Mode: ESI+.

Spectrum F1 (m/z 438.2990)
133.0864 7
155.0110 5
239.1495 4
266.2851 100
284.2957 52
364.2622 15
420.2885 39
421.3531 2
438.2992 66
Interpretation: C21H44NO6P, seen as [M+H]+: LPE O-16:1. The chain is known only by its carbons and double bonds. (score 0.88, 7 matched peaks). Elutes at 8.5 min.
Assigned peaks: m/z 438.2992 precursor; m/z 420.2885 C21H43NO5P+; m/z 364.2622 C18H39NO4P+; m/z 284.2957 C18H38NO+; m/z 266.2851 C18H36N+; m/z 155.0110 C3H8O5P+

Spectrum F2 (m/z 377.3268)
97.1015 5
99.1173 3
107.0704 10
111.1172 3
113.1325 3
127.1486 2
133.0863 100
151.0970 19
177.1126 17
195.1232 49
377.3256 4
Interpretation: Ion C21H45O5+, likely [M+H]+ of C21H44O5; structure open. Likely class: Organooxygen compounds. Elutes at 8.6 min.
Ranked candidates for C21H44O5 [M+H]+: 0.30 2-[2-[2-(2-tridecoxyethoxy)ethoxy]ethoxy]ethanol, CCCCCCCCCCCCCOCCOCCOCCOCCO; 0.06 2-[2-[2-[2-(11-methyldodecoxy)ethoxy]ethoxy]ethoxy]ethanol, CC(C)CCCCCCCCCCOCCOCCOCCOCCO; 0.64 none of these
Assigned peaks: m/z 377.3256 precursor; m/z 195.1232 C8H19O5+; m/z 151.0970 C6H15O4+; m/z 107.0704 C4H11O3+; m/z 97.1015 C7H13+

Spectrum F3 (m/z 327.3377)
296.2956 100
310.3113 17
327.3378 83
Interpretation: Composition C20H43N2O+; not identified further. Elutes at 8.9 min.
Assigned peaks: m/z 327.3378 precursor; m/z 310.3113 C20H40NO+; m/z 296.2956 C19H38NO+

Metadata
Source: Homo sapiens
Acquired on: LTQ Orbitrap Velos
Material: cells
Time: 48 h
Strain: HEK293T
Treatment: viral protein NSP4 plasmid
Study: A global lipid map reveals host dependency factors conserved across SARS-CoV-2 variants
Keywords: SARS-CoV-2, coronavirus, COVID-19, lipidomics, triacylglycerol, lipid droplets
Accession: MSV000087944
